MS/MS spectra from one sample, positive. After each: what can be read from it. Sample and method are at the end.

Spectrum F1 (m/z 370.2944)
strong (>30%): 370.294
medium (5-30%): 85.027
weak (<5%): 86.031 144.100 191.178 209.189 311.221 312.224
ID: CAR 14:1, C21H39NO4, [M+H]+; acylcarnitine by its class-specific fragments. Retention time: 449 s.
Peaks:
85.027 = C4H5O2+
144.100 = C7H14NO2+
191.178 = C14H23+
209.189 = C14H25O+
311.221 = C18H31O4+
370.294 = C21H40NO4+ precursor

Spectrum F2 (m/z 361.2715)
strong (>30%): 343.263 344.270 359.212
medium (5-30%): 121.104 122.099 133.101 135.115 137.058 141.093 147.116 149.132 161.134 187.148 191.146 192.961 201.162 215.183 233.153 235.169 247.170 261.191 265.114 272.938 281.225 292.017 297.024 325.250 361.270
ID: Composition C23H37O3+; not identified further. Confidence 0.99. Retention time: 438 s.
Peaks:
133.101 = C10H13+
135.115 = C10H15+
137.058 = C8H9O2+
147.116 = C11H15+
149.132 = C11H17+
187.148 = C14H19+
201.162 = C15H21+
233.153 = C15H21O2+
235.169 = C15H23O2+
281.225 = C21H29+
325.250 = C23H33O+
343.263 = C23H35O2+
361.270 = C23H37O3+ precursor

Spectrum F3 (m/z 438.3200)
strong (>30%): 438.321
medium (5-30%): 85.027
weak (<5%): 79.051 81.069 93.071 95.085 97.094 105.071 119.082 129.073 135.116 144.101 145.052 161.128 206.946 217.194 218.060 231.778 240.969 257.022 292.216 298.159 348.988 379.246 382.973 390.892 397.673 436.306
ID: CAR 18:3;O, C25H43NO5, [M+H]+; acylcarnitine by its class-specific fragments. Retention time: 448 s.
Peaks:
81.069 = C6H9+
85.027 = C4H5O2+
93.071 = C7H9+
95.085 = C7H11+
135.116 = C10H15+
144.101 = C7H14NO2+
217.194 = C16H25+
379.246 = C22H35O5+
438.321 = C25H44NO5+ precursor

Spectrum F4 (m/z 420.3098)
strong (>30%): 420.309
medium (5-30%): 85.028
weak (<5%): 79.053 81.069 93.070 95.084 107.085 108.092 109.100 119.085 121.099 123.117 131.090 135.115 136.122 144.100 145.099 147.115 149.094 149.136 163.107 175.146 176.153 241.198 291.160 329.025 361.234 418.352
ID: Lipid: CAR 18:4 (C25H41NO4, [M+H]+). Retention time: 465 s.
Peaks:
79.053 = C6H7+
81.069 = C6H9+
85.028 = C4H5O2+
93.070 = C7H9+
95.084 = C7H11+
107.085 = C8H11+
109.100 = C8H13+
119.085 = C9H11+
121.099 = C9H13+
123.117 = C9H15+
135.115 = C10H15+
144.100 = C7H14NO2+
145.099 = C11H13+
147.115 = C11H15+
149.094 = C10H13O+
175.146 = C13H19+
361.234 = C22H33O4+
420.309 = C25H42NO4+ precursor

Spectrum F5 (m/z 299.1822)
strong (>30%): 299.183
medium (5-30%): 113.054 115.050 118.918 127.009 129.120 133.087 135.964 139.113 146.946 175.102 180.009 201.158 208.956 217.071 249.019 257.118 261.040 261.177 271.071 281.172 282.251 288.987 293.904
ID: Unknown. Retention time: 405 s.

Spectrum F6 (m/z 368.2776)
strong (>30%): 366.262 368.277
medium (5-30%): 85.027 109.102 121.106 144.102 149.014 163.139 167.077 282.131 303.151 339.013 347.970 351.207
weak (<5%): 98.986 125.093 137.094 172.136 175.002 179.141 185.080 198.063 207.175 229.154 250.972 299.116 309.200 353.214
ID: CAR 14:2, C21H37NO4, [M+H]+; acylcarnitine by its class-specific fragments. Retention time: 425 s.
Peaks:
85.027 = C4H5O2+
137.094 = C9H13O+
144.102 = C7H14NO2+
179.141 = C12H19O+
185.080 = C9H13O4+
207.175 = C14H23O+
368.277 = C21H38NO4+ precursor

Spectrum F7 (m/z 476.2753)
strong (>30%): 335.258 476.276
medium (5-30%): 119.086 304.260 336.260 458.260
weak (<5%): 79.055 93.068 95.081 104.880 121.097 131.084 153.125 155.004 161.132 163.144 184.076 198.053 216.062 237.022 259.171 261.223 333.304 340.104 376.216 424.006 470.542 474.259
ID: lysophosphatidylethanolamine; LPE 18:3; C23H42NO7P; [M+H]+. Retention time: 470 s.
Peaks:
79.055 = C6H7+
93.068 = C7H9+
119.086 = C9H11+
198.053 = C12H8NO2+
304.260 = C20H34NO+
335.258 = C21H35O3+
458.260 = C23H41NO6P+
476.276 = C23H43NO7P+ precursor

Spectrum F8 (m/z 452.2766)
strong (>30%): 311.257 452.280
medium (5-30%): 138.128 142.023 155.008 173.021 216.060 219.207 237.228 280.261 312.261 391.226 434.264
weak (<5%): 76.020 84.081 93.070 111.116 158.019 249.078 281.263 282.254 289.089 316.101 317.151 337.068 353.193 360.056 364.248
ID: Fragments are those of a lysophosphatidylethanolamine. Mass fits LPE 16:1, C21H42NO7P, as [M+H]+. Retention time: 475 s.
Peaks:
84.081 = C5H10N+
93.070 = C7H9+
111.116 = C8H15+
155.008 = C3H8O5P+
216.060 = C5H15NO6P+
219.207 = C16H27+
280.261 = C18H34NO+
311.257 = C19H35O3+
364.248 = C21H34NO4+
434.264 = C21H41NO6P+

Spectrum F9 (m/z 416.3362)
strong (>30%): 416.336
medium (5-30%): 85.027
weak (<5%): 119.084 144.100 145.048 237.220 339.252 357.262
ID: [M+H]+ of CAR 16:0;O, C23H45NO5 (rule-based lipid annotation). The places of the oxygens and of any double bond are not determined. Retention time: 473 s.
Peaks:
85.027 = C4H5O2+
119.084 = C9H11+
144.100 = C7H14NO2+
145.048 = C6H9O4+
237.220 = C16H29O+
339.252 = C20H35O4+
357.262 = C20H37O5+
416.336 = C23H46NO5+ precursor

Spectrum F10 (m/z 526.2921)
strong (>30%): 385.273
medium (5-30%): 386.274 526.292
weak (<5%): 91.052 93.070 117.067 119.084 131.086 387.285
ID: [M+H]+ of LPE 22:6, C27H44NO7P (rule-based lipid annotation). Retention time: 487 s.
Peaks:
385.273 = C25H37O3+
526.292 = C27H45NO7P+ precursor

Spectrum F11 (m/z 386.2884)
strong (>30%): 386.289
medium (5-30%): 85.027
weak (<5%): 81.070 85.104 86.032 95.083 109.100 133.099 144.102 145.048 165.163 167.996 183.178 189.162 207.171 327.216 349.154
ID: [M+H]+ of CAR 14:1;O, C21H39NO5 (rule-based lipid annotation). Retention time: 409 s.
Peaks:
85.027 = C4H5O2+
133.099 = C10H13+
144.102 = C7H14NO2+
145.048 = C6H9O4+
165.163 = C12H21+
189.162 = C14H21+
327.216 = C18H31O5+
386.289 = C21H40NO5+ precursor

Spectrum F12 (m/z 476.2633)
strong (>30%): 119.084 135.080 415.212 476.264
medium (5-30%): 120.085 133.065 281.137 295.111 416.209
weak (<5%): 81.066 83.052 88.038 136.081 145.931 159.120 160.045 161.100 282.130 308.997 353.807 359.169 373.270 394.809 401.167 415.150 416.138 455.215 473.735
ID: Not annotated. Retention time: 452 s.

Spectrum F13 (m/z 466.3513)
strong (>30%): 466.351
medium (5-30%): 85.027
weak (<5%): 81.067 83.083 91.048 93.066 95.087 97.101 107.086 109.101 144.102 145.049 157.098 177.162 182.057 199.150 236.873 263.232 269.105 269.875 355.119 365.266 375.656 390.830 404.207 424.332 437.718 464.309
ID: [M+H]+ of CAR 20:3;O, C27H47NO5 (rule-based lipid annotation). Retention time: 483 s.
Peaks:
85.027 = C4H5O2+
97.101 = C7H13+
107.086 = C8H11+
109.101 = C8H13+
144.102 = C7H14NO2+
145.049 = C6H9O4+
177.162 = C13H21+
182.057 = C12H8NO+
365.266 = C22H37O4+
466.351 = C27H48NO5+ precursor

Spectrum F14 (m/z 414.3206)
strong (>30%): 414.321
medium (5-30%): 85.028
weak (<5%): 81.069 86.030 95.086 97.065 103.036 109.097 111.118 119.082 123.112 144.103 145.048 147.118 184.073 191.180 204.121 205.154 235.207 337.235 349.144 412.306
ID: Composition C23H44NO5+; not identified further. Confidence 0.97. Retention time: 445 s.
Peaks:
81.069 = C6H9+
85.028 = C4H5O2+
95.086 = C7H11+
145.048 = C6H9O4+
414.321 = C23H44NO5+ precursor

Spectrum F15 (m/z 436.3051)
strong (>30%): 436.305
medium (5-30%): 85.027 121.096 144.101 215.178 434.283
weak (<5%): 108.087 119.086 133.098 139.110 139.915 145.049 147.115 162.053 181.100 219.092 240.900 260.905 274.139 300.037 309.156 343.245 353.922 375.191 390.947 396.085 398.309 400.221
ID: acylcarnitine; CAR 18:4;O; C25H41NO5; [M+H]+. Only the carbons, unsaturation and extra oxygens of the chain are known. Retention time: 427 s.
Peaks:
85.027 = C4H5O2+
139.110 = C9H15O+
144.101 = C7H14NO2+
145.049 = C6H9O4+
147.115 = C11H15+
162.053 = C9H8NO2+
181.100 = C14H13+
215.178 = C16H23+
343.245 = C19H35O5+
436.305 = C25H42NO5+ precursor

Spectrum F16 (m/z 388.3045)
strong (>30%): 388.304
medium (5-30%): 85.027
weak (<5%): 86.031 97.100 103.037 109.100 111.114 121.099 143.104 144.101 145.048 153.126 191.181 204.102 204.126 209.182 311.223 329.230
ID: Fragments are those of a acylcarnitine. Mass fits CAR 14:0;O, C21H41NO5, as [M+H]+. Retention time: 429 s.
Peaks:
85.027 = C4H5O2+
103.037 = C4H7O3+
121.099 = C9H13+
144.101 = C7H14NO2+
145.048 = C6H9O4+
388.304 = C21H42NO5+ precursor

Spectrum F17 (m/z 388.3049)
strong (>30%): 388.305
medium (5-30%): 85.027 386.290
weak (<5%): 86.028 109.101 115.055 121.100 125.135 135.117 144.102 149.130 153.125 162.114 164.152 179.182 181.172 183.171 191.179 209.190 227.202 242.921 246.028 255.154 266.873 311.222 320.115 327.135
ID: acylcarnitine; CAR 14:0;O; C21H41NO5; [M+H]+. Retention time: 400 s.
Peaks:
85.027 = C4H5O2+
109.101 = C8H13+
121.100 = C9H13+
183.171 = C12H23O+
191.179 = C14H23+
209.190 = C14H25O+
388.305 = C21H42NO5+ precursor

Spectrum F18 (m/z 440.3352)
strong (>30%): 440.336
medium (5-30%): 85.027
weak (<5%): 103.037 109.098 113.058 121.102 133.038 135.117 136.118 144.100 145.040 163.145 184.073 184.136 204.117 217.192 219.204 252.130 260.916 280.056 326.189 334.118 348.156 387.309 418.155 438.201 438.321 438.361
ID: [M+H]+ of CAR 18:2;O, C25H45NO5 (rule-based lipid annotation). Retention time: 466 s.
Peaks:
85.027 = C4H5O2+
103.037 = C4H7O3+
113.058 = C6H9O2+
135.117 = C10H15+
144.100 = C7H14NO2+
184.073 = C12H10NO+
217.192 = C16H25+
387.309 = C22H43O5+
440.336 = C25H46NO5+ precursor

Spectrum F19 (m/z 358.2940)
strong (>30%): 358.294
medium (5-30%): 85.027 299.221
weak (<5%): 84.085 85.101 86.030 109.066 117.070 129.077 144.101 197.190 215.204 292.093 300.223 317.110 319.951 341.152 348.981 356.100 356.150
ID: Fragments are those of a acylcarnitine. Mass fits CAR 13:0, C20H39NO4, as [M+H]+. Retention time: 446 s.
Peaks:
85.027 = C4H5O2+
144.101 = C7H14NO2+
197.190 = C13H25O+
299.221 = C17H31O4+
358.294 = C20H40NO4+ precursor

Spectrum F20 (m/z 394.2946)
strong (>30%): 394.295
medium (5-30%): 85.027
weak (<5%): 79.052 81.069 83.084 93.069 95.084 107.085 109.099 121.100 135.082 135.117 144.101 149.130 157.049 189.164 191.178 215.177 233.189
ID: Composition C23H40NO4+; not identified further. Confidence 1.00. Retention time: 453 s.
Peaks:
79.052 = C6H7+
81.069 = C6H9+
83.084 = C6H11+
85.027 = C4H5O2+
93.069 = C7H9+
95.084 = C7H11+
107.085 = C8H11+
109.099 = C8H13+
121.100 = C9H13+
135.117 = C10H15+
144.101 = C7H14NO2+
157.049 = C7H9O4+
191.178 = C14H23+
215.177 = C16H23+
233.189 = C16H25O+
394.295 = C23H40NO4+ precursor

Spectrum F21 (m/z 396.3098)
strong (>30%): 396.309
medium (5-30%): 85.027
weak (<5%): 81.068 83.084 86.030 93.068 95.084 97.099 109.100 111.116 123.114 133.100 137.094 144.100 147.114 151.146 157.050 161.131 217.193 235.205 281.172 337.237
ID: acylcarnitine; CAR 16:2; C23H41NO4; [M+H]+. Retention time: 466 s.
Peaks:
81.068 = C6H9+
83.084 = C6H11+
85.027 = C4H5O2+
95.084 = C7H11+
144.100 = C7H14NO2+
217.193 = C16H25+
337.237 = C20H33O4+
396.309 = C23H42NO4+ precursor

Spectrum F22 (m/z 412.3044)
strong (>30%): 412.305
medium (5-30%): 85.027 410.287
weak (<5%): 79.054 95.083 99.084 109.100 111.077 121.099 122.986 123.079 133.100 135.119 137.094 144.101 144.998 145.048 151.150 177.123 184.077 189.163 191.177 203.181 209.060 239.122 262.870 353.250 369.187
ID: Level 3: CAR 16:2;O | C23H41NO5 | [M+H]+. Retention time: 423 s.
Peaks:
79.054 = C6H7+
85.027 = C4H5O2+
95.083 = C7H11+
109.100 = C8H13+
121.099 = C9H13+
123.079 = C8H11O+
133.100 = C10H13+
137.094 = C9H13O+
144.101 = C7H14NO2+
145.048 = C6H9O4+
189.163 = C14H21+
191.177 = C14H23+
412.305 = C23H42NO5+ precursor

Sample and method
Source: Mus musculus
MS platform: maXis
This injection: health: autism spectrum disorder model
Title: CalTech murine model autism study 1st set
Tags: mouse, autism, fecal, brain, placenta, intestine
